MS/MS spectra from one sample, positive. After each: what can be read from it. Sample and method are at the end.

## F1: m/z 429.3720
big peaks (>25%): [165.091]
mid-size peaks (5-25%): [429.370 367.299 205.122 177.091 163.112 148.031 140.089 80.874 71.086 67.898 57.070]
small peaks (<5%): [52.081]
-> Tentative composition C29H49O2+. Class: Prenol lipids. (p = 0.81). Observed at 10.1 min.
Annotated peaks: 57.070 C4H9+ | 71.086 C5H11+ | 163.112 C11H15O+ | 165.091 C10H13O2+ | 177.091 C11H13O2+ | 205.122 C13H17O2+ | 367.299 C26H39O+ (loss of C3H10O) | 429.370 C29H49O2+ (precursor)

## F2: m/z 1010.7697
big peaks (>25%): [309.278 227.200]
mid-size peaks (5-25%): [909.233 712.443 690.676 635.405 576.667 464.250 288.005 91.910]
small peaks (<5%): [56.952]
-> No confident match or formula. Observed at 10.2 min.

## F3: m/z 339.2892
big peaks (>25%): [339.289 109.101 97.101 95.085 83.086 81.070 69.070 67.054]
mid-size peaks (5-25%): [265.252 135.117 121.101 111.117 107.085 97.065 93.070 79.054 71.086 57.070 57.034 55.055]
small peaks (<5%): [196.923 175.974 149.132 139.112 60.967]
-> Composition C21H39O3+; not identified further. Class: Glycerolipids. Possibly formed in the source. (p = 1.00). Observed at 11.7 min.
Annotated peaks: 55.055 C4H7+ | 57.034 C3H5O+ | 57.070 C4H9+ | 67.054 C5H7+ | 69.070 C5H9+ | 71.086 C5H11+ | 79.054 C6H7+ | 81.070 C6H9+ | 83.086 C6H11+ | 93.070 C7H9+ | 95.085 C7H11+ | 97.065 C6H9O+ | 97.101 C7H13+ | 107.085 C8H11+ | 109.101 C8H13+ | 111.117 C8H15+ | 121.101 C9H13+ | 135.117 C10H15+ | 139.112 C9H15O+ | 149.132 C11H17+ (loss of C10H22O3) | 265.252 C18H33O+ (loss of C3H6O2) | 339.289 C21H39O3+ (precursor)

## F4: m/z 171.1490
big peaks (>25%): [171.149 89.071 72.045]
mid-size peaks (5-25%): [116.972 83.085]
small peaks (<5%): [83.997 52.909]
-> Ion C9H19N2O+, likely [M+H]+ of C9H18N2O; structure open. (p = 0.96). Observed at 11.8 min.
Chance of each structure for C9H18N2O [M+H]+: 3-Cyclohexyl-1,1-dimethylurea, CN(C)C(=O)NC1CCCCC1, p=0.29 | none of these, p=0.71
Annotated peaks: 72.045 C3H6NO+ (loss of C6H13N) | 83.085 C6H11+ (loss of C3H8N2O) | 89.071 C3H9N2O+ (loss of C6H10) | 171.149 C9H19N2O+ (precursor)

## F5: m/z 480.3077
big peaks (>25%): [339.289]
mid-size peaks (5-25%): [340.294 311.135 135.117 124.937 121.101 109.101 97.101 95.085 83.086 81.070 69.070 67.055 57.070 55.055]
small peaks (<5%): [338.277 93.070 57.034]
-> lysophosphatidylethanolamine; LPE 18:1; C23H46NO7P; [M+H]+. Observed at 11.8 min.
Annotated peaks: 55.055 C4H7+ | 57.034 C3H5O+ | 57.070 C4H9+ | 67.055 C5H7+ | 69.070 C5H9+ | 81.070 C6H9+ | 83.086 C6H11+ | 93.070 C7H9+ | 95.085 C7H11+ | 97.101 C7H13+ | 109.101 C8H13+ | 121.101 C9H13+ | 135.117 C10H15+ | 339.289 C21H39O3+ (loss of C2H8NO4P)

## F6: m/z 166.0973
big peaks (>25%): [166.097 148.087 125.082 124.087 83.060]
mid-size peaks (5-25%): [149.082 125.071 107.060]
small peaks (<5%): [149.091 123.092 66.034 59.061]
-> Composition C8H12N3O+; not identified further. (p = 0.99). Observed at 11.8 min.
Annotated peaks: 83.060 C4H7N2+ (loss of C4H5NO) | 107.060 C6H7N2+ (loss of C2H5NO) | 124.087 C6H10N3+ (loss of C2H2O) | 125.071 C6H9N2O+ (loss of C2H3N) | 148.087 C8H10N3+ (loss of H2O) | 166.097 C8H12N3O+ (precursor)

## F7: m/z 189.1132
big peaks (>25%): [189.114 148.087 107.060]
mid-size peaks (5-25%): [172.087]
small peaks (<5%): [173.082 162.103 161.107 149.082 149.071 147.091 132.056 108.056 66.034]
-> Composition C10H13N4+; not identified further. (p = 1.00). Observed at 11.8 min.
Annotated peaks: 66.034 C4H4N+ (loss of C6H9N3) | 107.060 C6H7N2+ (loss of C4H6N2) | 108.056 C5H6N3+ (loss of C5H7N) | 147.091 C9H11N2+ (loss of CH2N2) | 148.087 C8H10N3+ (loss of C2H3N) | 149.082 C7H9N4+ (loss of C3H4) | 172.087 C10H10N3+ (loss of NH3) | 173.082 C9H9N4+ (loss of CH4) | 189.114 C10H13N4+ (precursor)

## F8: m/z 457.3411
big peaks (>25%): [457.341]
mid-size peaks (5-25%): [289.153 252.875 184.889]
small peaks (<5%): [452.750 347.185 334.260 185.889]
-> Unknown. Observed at 11.8 min.

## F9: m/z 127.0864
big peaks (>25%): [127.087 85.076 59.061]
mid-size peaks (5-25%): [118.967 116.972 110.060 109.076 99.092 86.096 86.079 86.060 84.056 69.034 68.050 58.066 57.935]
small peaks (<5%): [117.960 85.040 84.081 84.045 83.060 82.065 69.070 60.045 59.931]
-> Ion C6H11N2O+, likely [M+H]+ of C6H10N2O; structure open. (p = 0.90). Observed at 11.8 min.
Chance of each structure for C6H10N2O [M+H]+: 2,4-dimethyl-4,5-dihydro-1H-pyrimidin-6-one, CC1=NC(C)CC(=O)N1, p=0.45 | 2-methyl-1,4,5,6-tetrahydro-1,3-diazepin-7-one, CC1=NCCCC(=O)N1, p=0.06 | none of these, p=0.49
Annotated peaks: 58.066 C3H8N+ (loss of C3H3NO) | 59.061 C2H7N2+ (loss of C4H4O) | 60.045 C2H6NO+ (loss of C4H5N) | 68.050 C4H6N+ (loss of C2H5NO) | 69.034 C4H5O+ (loss of C2H6N2) | 69.070 C5H9+ (loss of CH2N2O) | 84.045 C4H6NO+ (loss of C2H5N) | 84.081 C5H10N+ (loss of HNCO) | 85.076 C4H9N2+ (loss of C2H2O) | 86.060 C4H8NO+ (loss of C2H3N) | 99.092 C5H11N2+ (loss of CO) | 109.076 C6H9N2+ (loss of H2O) | 110.060 C6H8NO+ (loss of NH3) | 127.087 C6H11N2O+ (precursor)

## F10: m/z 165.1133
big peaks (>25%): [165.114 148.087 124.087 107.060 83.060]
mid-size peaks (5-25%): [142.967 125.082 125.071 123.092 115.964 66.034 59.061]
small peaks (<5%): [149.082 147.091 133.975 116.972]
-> Composition C8H13N4+; not identified further. (p = 1.00). Observed at 11.8 min.
Annotated peaks: 59.061 C2H7N2+ (loss of C6H6N2) | 66.034 C4H4N+ (loss of C4H9N3) | 83.060 C4H7N2+ (loss of C4H6N2) | 107.060 C6H7N2+ (loss of C2H6N2) | 123.092 C7H11N2+ (loss of CH2N2) | 124.087 C6H10N3+ (loss of C2H3N) | 125.082 C5H9N4+ (loss of C3H4) | 148.087 C8H10N3+ (loss of NH3) | 149.082 C7H9N4+ (loss of CH4) | 165.114 C8H13N4+ (precursor)

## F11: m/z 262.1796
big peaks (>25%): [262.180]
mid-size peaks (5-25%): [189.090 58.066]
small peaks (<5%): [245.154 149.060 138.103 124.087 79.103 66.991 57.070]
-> Composition C16H24NO2+; not identified further. (p = 1.00). Observed at 11.8 min.
Annotated peaks: 57.070 C4H9+ | 58.066 C3H8N+ | 149.060 C9H9O2+ (loss of C7H15N) | 189.090 C12H13O2+ (loss of C4H11N) | 245.154 C16H21O2+ (loss of NH3) | 262.180 C16H24NO2+ (precursor)

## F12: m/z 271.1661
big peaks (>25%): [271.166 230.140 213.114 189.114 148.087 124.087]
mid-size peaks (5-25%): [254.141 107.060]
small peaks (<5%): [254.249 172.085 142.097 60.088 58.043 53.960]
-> Tentative composition C14H19N6+. (p = 0.58). Observed at 11.9 min.
Annotated peaks: 107.060 C6H7N2+ (loss of C8H12N4) | 124.087 C6H10N3+ (loss of C8H9N3) | 148.087 C8H10N3+ (loss of C6H9N3) | 189.114 C10H13N4+ (loss of C4H6N2) | 213.114 C12H13N4+ (loss of C2H6N2) | 230.140 C12H16N5+ (loss of C2H3N) | 254.141 C14H16N5+ (loss of NH3) | 271.166 C14H19N6+ (precursor)

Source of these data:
Organism or sample type: Homo sapiens
Mass spectrometer: Q Exactive
Study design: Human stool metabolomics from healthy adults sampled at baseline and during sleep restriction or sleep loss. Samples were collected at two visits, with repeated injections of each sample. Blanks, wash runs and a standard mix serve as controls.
Material: stool
Extract: ethanol-water (9:1)
Treatment: baseline (normal sleep)
Method: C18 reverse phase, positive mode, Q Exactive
Time: visit 1
Data set: ONR Primary - Stool
Tags: metabolomics, GNPS, Humans, Sleep
